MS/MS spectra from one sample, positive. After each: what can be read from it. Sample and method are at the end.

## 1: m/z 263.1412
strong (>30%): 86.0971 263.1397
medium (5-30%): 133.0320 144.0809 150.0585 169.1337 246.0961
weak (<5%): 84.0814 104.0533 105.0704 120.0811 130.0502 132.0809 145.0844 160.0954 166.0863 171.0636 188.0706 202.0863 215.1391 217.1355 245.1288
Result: Ion formula C11H23N2O3S+; adduct and structure open. Class: Carboxylic acids and derivatives. Estimated probability 1.00. tR 2.4 min.
Peak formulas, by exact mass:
  m/z 169.1337 C9H17N2O+ (loss of C2H6O2S)
  m/z 150.0585 C5H12NO2S+
  m/z 144.0809 C10H10N+
  m/z 133.0320 C5H9O2S+
  m/z 104.0533 C4H10NS+
  m/z 86.0971 C5H12N+

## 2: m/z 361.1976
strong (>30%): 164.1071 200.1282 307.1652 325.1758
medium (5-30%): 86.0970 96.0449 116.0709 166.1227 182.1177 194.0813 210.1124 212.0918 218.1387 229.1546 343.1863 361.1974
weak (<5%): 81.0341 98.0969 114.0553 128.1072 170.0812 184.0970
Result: Likely formula C16H28N2O7 ([M+H]+, ion C16H29N2O7+). Estimated probability 0.79. tR 2.4 min.
Peak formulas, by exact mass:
  m/z 361.1974 C16H29N2O7+ precursor
  m/z 343.1863 C16H27N2O6+ (loss of H2O)
  m/z 325.1758 C16H25N2O5+ (loss of 2 H2O)
  m/z 307.1652 C16H23N2O4+ (loss of 3 H2O)
  m/z 229.1546 C11H21N2O3+
  m/z 218.1387 C10H20NO4+
  m/z 212.0918 C10H14NO4+
  m/z 210.1124 C11H16NO3+
  m/z 200.1282 C10H18NO3+
  m/z 194.0813 C10H12NO3+
  m/z 182.1177 C10H16NO2+
  m/z 170.0812 C8H12NO3+
  m/z 166.1227 C10H16NO+
  m/z 164.1071 C10H14NO+
  m/z 116.0709 C5H10NO2+
  m/z 114.0553 C5H8NO2+
  m/z 98.0969 C6H12N+
  m/z 96.0449 C5H6NO+
  m/z 86.0970 C5H12N+

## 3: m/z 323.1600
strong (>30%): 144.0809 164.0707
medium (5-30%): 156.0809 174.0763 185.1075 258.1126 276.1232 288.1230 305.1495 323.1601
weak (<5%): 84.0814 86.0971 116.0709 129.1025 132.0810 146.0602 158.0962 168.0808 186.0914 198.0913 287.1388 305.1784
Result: Likely formula C16H22N2O5 ([M+H]+, ion C16H23N2O5+). Estimated probability 0.96. tR 2.4 min.
Peak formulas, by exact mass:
  m/z 323.1601 C16H23N2O5+ precursor
  m/z 305.1495 C16H21N2O4+ (loss of H2O)
  m/z 288.1230 C16H18NO4+ (loss of H2O + NH3)
  m/z 276.1232 C15H18NO4+ (loss of CH5NO)
  m/z 258.1126 C15H16NO3+ (loss of CH7NO2)
  m/z 185.1075 C12H13N2+
  m/z 174.0763 C7H12NO4+
  m/z 164.0707 C9H10NO2+
  m/z 156.0809 C11H10N+
  m/z 144.0809 C10H10N+
Candidates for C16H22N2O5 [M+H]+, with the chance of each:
  OCC1OC(O)C(NCCc2c[nH]c3ccccc23)C(O)C1O (in silico): 7%
  NCCc1cn(C2OC(CO)C(O)C(O)C2O)c2ccccc12: 6%
  OCC1OC(NCCc2c[nH]c3ccccc23)C(O)C(O)C1O (in silico): 3%
  other: 84%

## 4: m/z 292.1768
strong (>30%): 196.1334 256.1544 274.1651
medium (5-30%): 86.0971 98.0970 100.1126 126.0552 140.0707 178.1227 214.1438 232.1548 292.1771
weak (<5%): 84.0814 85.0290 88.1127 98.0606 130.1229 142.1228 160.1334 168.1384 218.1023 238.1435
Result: Likely formula C13H25NO6 ([M+H]+, ion C13H26NO6+). Estimated probability 0.84. tR 2.5 min.
Peak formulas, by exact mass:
  m/z 292.1771 C13H26NO6+ precursor
  m/z 274.1651 C13H24NO5+ (loss of H2O)
  m/z 256.1544 C13H22NO4+ (loss of 2 H2O)
  m/z 232.1548 C11H22NO4+ (loss of C2H4O2)
  m/z 214.1438 C11H20NO3+ (loss of C2H6O3)
  m/z 196.1334 C11H18NO2+ (loss of C2H8O4)
  m/z 178.1227 C11H16NO+
  m/z 168.1384 C10H18NO+
  m/z 140.0707 C7H10NO2+
  m/z 130.1229 C7H16NO+
  m/z 126.0552 C6H8NO2+
  m/z 100.1126 C6H14N+
  m/z 98.0970 C6H12N+
  m/z 86.0971 C5H12N+

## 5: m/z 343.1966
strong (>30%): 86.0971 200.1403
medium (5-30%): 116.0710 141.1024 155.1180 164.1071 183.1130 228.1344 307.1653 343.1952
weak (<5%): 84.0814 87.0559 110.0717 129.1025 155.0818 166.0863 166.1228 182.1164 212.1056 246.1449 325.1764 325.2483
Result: Likely formula C15H26N4O5 ([M+H]+, ion C15H27N4O5+). Estimated probability 0.92. tR 2.5 min.
Peak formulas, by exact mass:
  m/z 343.1952 C15H27N4O5+ precursor
  m/z 228.1344 C10H18N3O3+
  m/z 200.1403 C9H18N3O2+
  m/z 183.1130 C9H15N2O2+
  m/z 164.1071 C10H14NO+
  m/z 155.1180 C8H15N2O+
  m/z 155.0818 C7H11N2O2+
  m/z 141.1024 C7H13N2O+
  m/z 116.0710 C5H10NO2+
  m/z 86.0971 C5H12N+

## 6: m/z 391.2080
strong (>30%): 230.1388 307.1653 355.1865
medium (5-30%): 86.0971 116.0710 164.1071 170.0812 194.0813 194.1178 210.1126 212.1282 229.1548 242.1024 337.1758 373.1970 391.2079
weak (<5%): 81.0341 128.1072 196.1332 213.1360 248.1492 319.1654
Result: Likely formula C17H30N2O8 ([M+H]+, ion C17H31N2O8+). Class: Carboxylic acids and derivatives. Estimated probability 0.99. tR 2.5 min.
Peak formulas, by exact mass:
  m/z 391.2079 C17H31N2O8+ precursor
  m/z 373.1970 C17H29N2O7+ (loss of H2O)
  m/z 355.1865 C17H27N2O6+ (loss of 2 H2O)
  m/z 337.1758 C17H25N2O5+ (loss of 3 H2O)
  m/z 307.1653 C16H23N2O4+ (loss of CH8O4)
  m/z 242.1024 C11H16NO5+
  m/z 230.1388 C11H20NO4+
  m/z 229.1548 C11H21N2O3+
  m/z 212.1282 C11H18NO3+
  m/z 210.1126 C11H16NO3+
  m/z 194.1178 C11H16NO2+
  m/z 194.0813 C10H12NO3+
  m/z 170.0812 C8H12NO3+
  m/z 164.1071 C10H14NO+
  m/z 116.0710 C5H10NO2+
  m/z 86.0971 C5H12N+
Candidates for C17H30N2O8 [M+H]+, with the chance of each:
  CC(C)CC(NCC(=O)C(O)C(O)C(O)CO)C(=O)N1CCCC1C(=O)O (in silico): 15%
  other: 85%

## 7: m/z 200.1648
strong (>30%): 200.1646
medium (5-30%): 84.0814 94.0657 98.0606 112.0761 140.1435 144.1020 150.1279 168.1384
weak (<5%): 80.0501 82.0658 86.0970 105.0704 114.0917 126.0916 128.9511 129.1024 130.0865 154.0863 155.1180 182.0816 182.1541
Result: Ion formula C11H22NO2+; adduct and structure open. Estimated probability 0.99. tR 2.5 min.
Peak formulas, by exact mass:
  m/z 200.1646 C11H22NO2+ precursor
  m/z 182.1541 C11H20NO+ (loss of H2O)
  m/z 168.1384 C10H18NO+ (loss of CH4O)
  m/z 150.1279 C10H16N+ (loss of CH6O2)
  m/z 144.1020 C7H14NO2+ (loss of C4H8)
  m/z 140.1435 C9H18N+ (loss of C2H4O2)
  m/z 130.0865 C6H12NO2+ (loss of C5H10)
  m/z 114.0917 C6H12NO+ (loss of C5H10O)
  m/z 112.0761 C6H10NO+ (loss of C5H12O)
  m/z 105.0704 C8H9+ (loss of C3H13NO2)
  m/z 98.0606 C5H8NO+
  m/z 94.0657 C6H8N+
  m/z 86.0970 C5H12N+
  m/z 84.0814 C5H10N+
  m/z 80.0501 C5H6N+

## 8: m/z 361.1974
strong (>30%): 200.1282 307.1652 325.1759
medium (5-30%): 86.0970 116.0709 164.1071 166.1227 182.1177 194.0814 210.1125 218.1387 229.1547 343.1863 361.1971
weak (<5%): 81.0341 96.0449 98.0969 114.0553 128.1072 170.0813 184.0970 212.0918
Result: Likely formula C16H28N2O7 ([M+H]+, ion C16H29N2O7+). Class: Carboxylic acids and derivatives. Estimated probability 0.79. tR 2.5 min.
Peak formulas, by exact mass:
  m/z 361.1971 C16H29N2O7+ precursor
  m/z 343.1863 C16H27N2O6+ (loss of H2O)
  m/z 325.1759 C16H25N2O5+ (loss of 2 H2O)
  m/z 307.1652 C16H23N2O4+ (loss of 3 H2O)
  m/z 229.1547 C11H21N2O3+
  m/z 218.1387 C10H20NO4+
  m/z 212.0918 C10H14NO4+
  m/z 210.1125 C11H16NO3+
  m/z 200.1282 C10H18NO3+
  m/z 194.0814 C10H12NO3+
  m/z 182.1177 C10H16NO2+
  m/z 166.1227 C10H16NO+
  m/z 164.1071 C10H14NO+
  m/z 116.0709 C5H10NO2+
  m/z 98.0969 C6H12N+
  m/z 96.0449 C5H6NO+
  m/z 86.0970 C5H12N+

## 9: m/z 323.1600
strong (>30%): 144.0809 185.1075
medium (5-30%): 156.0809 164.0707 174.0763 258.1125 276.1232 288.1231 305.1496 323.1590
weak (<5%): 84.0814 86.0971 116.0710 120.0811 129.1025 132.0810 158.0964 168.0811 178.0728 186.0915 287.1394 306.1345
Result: Likely formula C16H22N2O5 ([M+H]+, ion C16H23N2O5+). Estimated probability 0.97. tR 2.5 min.
Peak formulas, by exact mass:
  m/z 323.1590 C16H23N2O5+ precursor
  m/z 305.1496 C16H21N2O4+ (loss of H2O)
  m/z 288.1231 C16H18NO4+ (loss of H2O + NH3)
  m/z 276.1232 C15H18NO4+ (loss of CH5NO)
  m/z 258.1125 C15H16NO3+ (loss of CH7NO2)
  m/z 186.0915 C12H12NO+
  m/z 185.1075 C12H13N2+
  m/z 174.0763 C7H12NO4+
  m/z 164.0707 C9H10NO2+
  m/z 156.0809 C11H10N+
  m/z 144.0809 C10H10N+
Candidates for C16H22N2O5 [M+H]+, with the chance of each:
  OCC1OC(O)C(NCCc2c[nH]c3ccccc23)C(O)C1O (in silico): 7%
  NCCc1cn(C2OC(CO)C(O)C(O)C2O)c2ccccc12: 6%
  OCC1OC(NCCc2c[nH]c3ccccc23)C(O)C(O)C1O (in silico): 3%
  other: 84%

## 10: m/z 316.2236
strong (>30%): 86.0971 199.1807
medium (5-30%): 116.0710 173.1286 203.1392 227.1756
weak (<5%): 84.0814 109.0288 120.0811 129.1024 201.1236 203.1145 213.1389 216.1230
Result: Likely formula C15H29N3O4 ([M+H]+, ion C15H30N3O4+). Class: Polypeptides. Estimated probability 0.98. tR 2.5 min.
Peak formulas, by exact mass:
  m/z 227.1756 C12H23N2O2+ (loss of C3H7NO2)
  m/z 203.1392 C9H19N2O3+
  m/z 199.1807 C11H23N2O+
  m/z 173.1286 C8H17N2O2+
  m/z 116.0710 C5H10NO2+
  m/z 86.0971 C5H12N+
Candidates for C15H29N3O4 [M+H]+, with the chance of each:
  Ile-Ile-Ala, CCC(C)C(N)C(=O)NC(C(=O)NC(C)C(=O)O)C(C)CC: 9%
  Leu-Leu-Ala, CC(C)CC(N)C(=O)NC(CC(C)C)C(=O)NC(C)C(=O)O: 6%
  Ile-Leu-Ala, CCC(C)C(N)C(=O)NC(CC(C)C)C(=O)NC(C)C(=O)O: 6%
  Leu-Ile-Ala, CCC(C)C(NC(=O)C(N)CC(C)C)C(=O)NC(C)C(=O)O: 5%
  other: 74%

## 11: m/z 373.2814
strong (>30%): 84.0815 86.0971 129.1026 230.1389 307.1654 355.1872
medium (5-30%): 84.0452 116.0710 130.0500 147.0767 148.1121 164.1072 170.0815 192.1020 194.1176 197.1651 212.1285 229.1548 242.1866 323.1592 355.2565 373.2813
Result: Likely formula C18H36N4O4 ([M+H]+, ion C18H37N4O4+). Estimated probability 0.96. tR 2.5 min.
Peak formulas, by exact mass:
  m/z 373.2813 C18H37N4O4+ precursor
  m/z 242.1866 C12H24N3O2+
  m/z 230.1389 C11H20NO4+
  m/z 229.1548 C11H21N2O3+
  m/z 212.1285 C11H18NO3+
  m/z 197.1651 C11H21N2O+
  m/z 194.1176 C11H16NO2+
  m/z 192.1020 C11H14NO2+
  m/z 170.0815 C8H12NO3+
  m/z 164.1072 C10H14NO+
  m/z 148.1121 C10H14N+
  m/z 147.0767 C5H11N2O3+
  m/z 130.0500 C5H8NO3+
  m/z 129.1026 C6H13N2O+
  m/z 116.0710 C5H10NO2+
  m/z 86.0971 C5H12N+
  m/z 84.0815 C5H10N+
  m/z 84.0452 C4H6NO+

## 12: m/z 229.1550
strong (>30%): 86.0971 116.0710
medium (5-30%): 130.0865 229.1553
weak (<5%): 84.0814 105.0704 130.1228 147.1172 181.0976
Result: Ion formula C11H21N2O3+; adduct and structure open. Class: Carboxylic acids and derivatives. Estimated probability 1.00. tR 2.5 min.
Peak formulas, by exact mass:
  m/z 229.1553 C11H21N2O3+ precursor
  m/z 130.0865 C6H12NO2+ (loss of C5H9NO)
  m/z 116.0710 C5H10NO2+
  m/z 86.0971 C5H12N+

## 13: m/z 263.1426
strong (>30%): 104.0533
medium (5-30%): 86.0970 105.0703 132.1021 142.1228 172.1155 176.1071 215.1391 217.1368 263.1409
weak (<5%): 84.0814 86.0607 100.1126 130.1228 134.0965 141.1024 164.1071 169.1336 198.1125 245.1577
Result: Ion formula C11H23N2O3S+; adduct and structure open. Class: Carboxylic acids and derivatives. Estimated probability 1.00. tR 2.5 min.
Peak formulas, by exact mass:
  m/z 263.1409 C11H23N2O3S+ precursor
  m/z 217.1368 C10H21N2OS+ (loss of CH2O2)
  m/z 215.1391 C10H19N2O3+ (loss of CH4S)
  m/z 176.1071 C11H14NO+ (loss of H9NO2S)
  m/z 172.1155 C9H18NS+ (loss of C2H5NO3)
  m/z 142.1228 C8H16NO+
  m/z 132.1021 C6H14NO2+
  m/z 105.0703 C8H9+
  m/z 104.0533 C4H10NS+
  m/z 86.0970 C5H12N+

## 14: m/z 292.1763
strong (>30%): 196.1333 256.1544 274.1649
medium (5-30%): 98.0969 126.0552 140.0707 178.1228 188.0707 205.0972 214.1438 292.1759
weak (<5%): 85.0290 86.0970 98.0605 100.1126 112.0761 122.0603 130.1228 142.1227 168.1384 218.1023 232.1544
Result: Likely formula C13H25NO6 ([M+H]+, ion C13H26NO6+). Estimated probability 0.84. tR 2.6 min.
Peak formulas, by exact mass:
  m/z 292.1759 C13H26NO6+ precursor
  m/z 274.1649 C13H24NO5+ (loss of H2O)
  m/z 256.1544 C13H22NO4+ (loss of 2 H2O)
  m/z 214.1438 C11H20NO3+ (loss of C2H6O3)
  m/z 196.1333 C11H18NO2+ (loss of C2H8O4)
  m/z 178.1228 C11H16NO+
  m/z 168.1384 C10H18NO+
  m/z 140.0707 C7H10NO2+
  m/z 130.1228 C7H16NO+
  m/z 126.0552 C6H8NO2+
  m/z 100.1126 C6H14N+
  m/z 98.0969 C6H12N+

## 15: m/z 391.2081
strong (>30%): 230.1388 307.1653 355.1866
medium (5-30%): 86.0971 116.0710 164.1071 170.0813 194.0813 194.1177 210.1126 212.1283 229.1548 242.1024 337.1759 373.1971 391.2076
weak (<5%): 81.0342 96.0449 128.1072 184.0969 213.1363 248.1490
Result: Likely formula C17H30N2O8 ([M+H]+, ion C17H31N2O8+). Class: Carboxylic acids and derivatives. Estimated probability 0.99. tR 2.6 min.
Peak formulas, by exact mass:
  m/z 391.2076 C17H31N2O8+ precursor
  m/z 373.1971 C17H29N2O7+ (loss of H2O)
  m/z 355.1866 C17H27N2O6+ (loss of 2 H2O)
  m/z 337.1759 C17H25N2O5+ (loss of 3 H2O)
  m/z 307.1653 C16H23N2O4+ (loss of CH8O4)
  m/z 242.1024 C11H16NO5+
  m/z 230.1388 C11H20NO4+
  m/z 229.1548 C11H21N2O3+
  m/z 212.1283 C11H18NO3+
  m/z 210.1126 C11H16NO3+
  m/z 194.1177 C11H16NO2+
  m/z 194.0813 C10H12NO3+
  m/z 170.0813 C8H12NO3+
  m/z 164.1071 C10H14NO+
  m/z 116.0710 C5H10NO2+
  m/z 86.0971 C5H12N+
Candidates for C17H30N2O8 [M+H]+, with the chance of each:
  CC(C)CC(NCC(=O)C(O)C(O)C(O)CO)C(=O)N1CCCC1C(=O)O (in silico): 15%
  other: 85%

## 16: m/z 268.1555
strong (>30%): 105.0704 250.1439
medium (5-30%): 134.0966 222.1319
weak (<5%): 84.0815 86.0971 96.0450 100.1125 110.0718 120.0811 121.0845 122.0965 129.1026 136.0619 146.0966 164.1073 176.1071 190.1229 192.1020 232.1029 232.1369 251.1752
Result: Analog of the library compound (OCC(O)C(O)C(O)C(CO)NCCc1ccccc1); mass difference -18.0106, -H2O. That gives C14H22NO4+. Reads as water lost: an anhydro form, or an in-source dehydration ion of the same compound. The link is tentative. tR 2.6 min.
Peak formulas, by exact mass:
  m/z 250.1439 C14H20NO3+ (loss of H2O)
  m/z 176.1071 C11H14NO+ (loss of C3H8O3)
  m/z 164.1073 C10H14NO+
  m/z 146.0966 C10H12N+
  m/z 134.0966 C9H12N+
  m/z 122.0965 C8H12N+
  m/z 105.0704 C8H9+

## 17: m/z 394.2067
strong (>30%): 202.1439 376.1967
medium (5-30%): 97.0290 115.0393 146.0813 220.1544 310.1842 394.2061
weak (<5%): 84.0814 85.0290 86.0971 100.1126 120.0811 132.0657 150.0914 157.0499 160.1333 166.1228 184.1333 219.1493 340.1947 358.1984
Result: Best formula C17H31NO9 as [M+H]+; not identified further. tR 2.6 min.
Peak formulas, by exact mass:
  m/z 394.2061 C17H32NO9+ precursor
  m/z 376.1967 C17H30NO8+ (loss of H2O)
  m/z 220.1544 C10H22NO4+
  m/z 202.1439 C10H20NO3+
  m/z 146.0813 C6H12NO3+
  m/z 115.0393 C5H7O3+
  m/z 97.0290 C5H5O2+

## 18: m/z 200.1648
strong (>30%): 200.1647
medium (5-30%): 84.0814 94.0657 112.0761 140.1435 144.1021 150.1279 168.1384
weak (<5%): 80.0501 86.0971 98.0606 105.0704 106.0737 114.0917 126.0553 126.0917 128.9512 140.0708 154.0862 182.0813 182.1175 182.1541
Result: Ion formula C11H22NO2+; adduct and structure open. Estimated probability 0.99. tR 2.6 min.
Peak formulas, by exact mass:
  m/z 200.1647 C11H22NO2+ precursor
  m/z 182.1541 C11H20NO+ (loss of H2O)
  m/z 168.1384 C10H18NO+ (loss of CH4O)
  m/z 150.1279 C10H16N+ (loss of CH6O2)
  m/z 144.1021 C7H14NO2+ (loss of C4H8)
  m/z 140.1435 C9H18N+ (loss of C2H4O2)
  m/z 126.0917 C7H12NO+ (loss of C4H10O)
  m/z 114.0917 C6H12NO+ (loss of C5H10O)
  m/z 112.0761 C6H10NO+ (loss of C5H12O)
  m/z 105.0704 C8H9+ (loss of C3H13NO2)
  m/z 98.0606 C5H8NO+
  m/z 94.0657 C6H8N+
  m/z 86.0971 C5H12N+
  m/z 84.0814 C5H10N+
  m/z 80.0501 C5H6N+

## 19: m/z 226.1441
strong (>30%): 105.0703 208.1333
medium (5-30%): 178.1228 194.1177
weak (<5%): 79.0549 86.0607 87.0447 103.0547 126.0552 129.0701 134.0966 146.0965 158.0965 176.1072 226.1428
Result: Likely formula C12H19NO3 ([M+H]+, ion C12H20NO3+). Class: Benzene and substituted derivatives. Estimated probability 0.99. tR 2.6 min.
Peak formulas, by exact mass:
  m/z 226.1428 C12H20NO3+ precursor
  m/z 208.1333 C12H18NO2+ (loss of H2O)
  m/z 194.1177 C11H16NO2+ (loss of CH4O)
  m/z 178.1228 C11H16NO+ (loss of CH4O2)
  m/z 176.1072 C11H14NO+ (loss of CH6O2)
  m/z 105.0703 C8H9+

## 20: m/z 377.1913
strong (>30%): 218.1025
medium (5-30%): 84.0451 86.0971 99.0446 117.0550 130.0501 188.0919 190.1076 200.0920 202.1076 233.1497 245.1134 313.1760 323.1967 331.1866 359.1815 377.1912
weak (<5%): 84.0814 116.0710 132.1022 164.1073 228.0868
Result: Likely formula C16H28N2O8 ([M+H]+, ion C16H29N2O8+). Estimated probability 0.97. tR 2.7 min.
Peak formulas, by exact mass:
  m/z 377.1912 C16H29N2O8+ precursor
  m/z 359.1815 C16H27N2O7+ (loss of H2O)
  m/z 331.1866 C15H27N2O6+ (loss of CH2O2)
  m/z 313.1760 C15H25N2O5+ (loss of CH2O2 + H2O)
  m/z 245.1134 C10H17N2O5+
  m/z 233.1497 C10H21N2O4+
  m/z 228.0868 C10H14NO5+
  m/z 218.1025 C9H16NO5+
  m/z 202.1076 C9H16NO4+
  m/z 200.0920 C9H14NO4+
  m/z 190.1076 C8H16NO4+
  m/z 188.0919 C8H14NO4+
  m/z 130.0501 C5H8NO3+
  m/z 117.0550 C5H9O3+
  m/z 99.0446 C5H7O2+
  m/z 86.0971 C5H12N+
  m/z 84.0451 C4H6NO+

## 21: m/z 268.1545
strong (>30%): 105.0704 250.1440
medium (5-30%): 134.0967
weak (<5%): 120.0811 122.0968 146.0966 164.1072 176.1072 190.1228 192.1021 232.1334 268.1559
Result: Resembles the [M+H]+ spectrum of a known compound (OCC(O)C(O)C(O)C(CO)NCCc1ccccc1, m/z 286.1649); the precursor differs by -H2O. That gives C14H22NO4+. Reads as water lost: an anhydro form, or an in-source dehydration ion of the same compound. tR 2.7 min.
Peak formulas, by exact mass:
  m/z 268.1559 C14H22NO4+ precursor
  m/z 250.1440 C14H20NO3+ (loss of H2O)
  m/z 232.1334 C14H18NO2+ (loss of 2 H2O)
  m/z 176.1072 C11H14NO+ (loss of C3H8O3)
  m/z 164.1072 C10H14NO+
  m/z 146.0966 C10H12N+
  m/z 134.0967 C9H12N+
  m/z 122.0968 C8H12N+
  m/z 105.0704 C8H9+

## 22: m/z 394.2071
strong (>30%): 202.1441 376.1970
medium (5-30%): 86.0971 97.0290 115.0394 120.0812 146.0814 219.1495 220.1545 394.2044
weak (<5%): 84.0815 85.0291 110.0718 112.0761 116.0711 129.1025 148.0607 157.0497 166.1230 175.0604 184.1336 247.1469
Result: Ion C17H32NO9+; neutral C17H31NO9, RDBE 3; structure open. tR 2.7 min.
Peak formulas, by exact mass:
  m/z 394.2044 C17H32NO9+ precursor
  m/z 376.1970 C17H30NO8+ (loss of H2O)
  m/z 220.1545 C10H22NO4+
  m/z 202.1441 C10H20NO3+
  m/z 157.0497 C7H9O4+
  m/z 146.0814 C6H12NO3+
  m/z 120.0812 C8H10N+
  m/z 115.0394 C5H7O3+
  m/z 97.0290 C5H5O2+
  m/z 86.0971 C5H12N+

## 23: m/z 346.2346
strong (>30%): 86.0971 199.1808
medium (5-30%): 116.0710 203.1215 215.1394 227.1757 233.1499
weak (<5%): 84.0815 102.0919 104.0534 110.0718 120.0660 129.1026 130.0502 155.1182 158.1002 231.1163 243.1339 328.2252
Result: Likely formula C16H31N3O5 ([M+H]+, ion C16H32N3O5+). Estimated probability 0.98. tR 2.7 min.
Peak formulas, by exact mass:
  m/z 328.2252 C16H30N3O4+ (loss of H2O)
  m/z 233.1499 C10H21N2O4+
  m/z 227.1757 C12H23N2O2+
  m/z 215.1394 C10H19N2O3+
  m/z 199.1808 C11H23N2O+
  m/z 116.0710 C5H10NO2+
  m/z 86.0971 C5H12N+

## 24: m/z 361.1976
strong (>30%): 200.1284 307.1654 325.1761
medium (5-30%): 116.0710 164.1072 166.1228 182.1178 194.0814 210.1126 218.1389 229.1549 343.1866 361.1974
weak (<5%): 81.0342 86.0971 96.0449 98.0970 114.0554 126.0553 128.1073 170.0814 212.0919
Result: Likely formula C16H28N2O7 ([M+H]+, ion C16H29N2O7+). Class: Carboxylic acids and derivatives. Estimated probability 0.79. tR 2.7 min.
Peak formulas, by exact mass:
  m/z 361.1974 C16H29N2O7+ precursor
  m/z 343.1866 C16H27N2O6+ (loss of H2O)
  m/z 325.1761 C16H25N2O5+ (loss of 2 H2O)
  m/z 307.1654 C16H23N2O4+ (loss of 3 H2O)
  m/z 229.1549 C11H21N2O3+
  m/z 218.1389 C10H20NO4+
  m/z 210.1126 C11H16NO3+
  m/z 200.1284 C10H18NO3+
  m/z 194.0814 C10H12NO3+
  m/z 182.1178 C10H16NO2+
  m/z 170.0814 C8H12NO3+
  m/z 166.1228 C10H16NO+
  m/z 164.1072 C10H14NO+
  m/z 116.0710 C5H10NO2+
  m/z 86.0971 C5H12N+

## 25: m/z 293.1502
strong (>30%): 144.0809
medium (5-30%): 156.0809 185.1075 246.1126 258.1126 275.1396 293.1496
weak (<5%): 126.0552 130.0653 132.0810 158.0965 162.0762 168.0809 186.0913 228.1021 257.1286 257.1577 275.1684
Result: Ion formula probably C15H21N2O4+. Estimated probability 0.81. tR 2.7 min.
Peak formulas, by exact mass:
  m/z 293.1496 C15H21N2O4+ precursor
  m/z 275.1396 C15H19N2O3+ (loss of H2O)
  m/z 258.1126 C15H16NO3+ (loss of H2O + NH3)
  m/z 246.1126 C14H16NO3+ (loss of CH5NO)
  m/z 185.1075 C12H13N2+
  m/z 156.0809 C11H10N+
  m/z 144.0809 C10H10N+

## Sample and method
Organism or sample type: Mus musculus
Instrument: Q Exactive
Study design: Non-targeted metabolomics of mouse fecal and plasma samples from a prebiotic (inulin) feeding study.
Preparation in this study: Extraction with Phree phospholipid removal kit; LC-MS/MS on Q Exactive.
Treatment: inulin prebiotic
Extract: Phree phospholipid removal kit
Material: feces
Study: Plasma and Fecal Samples
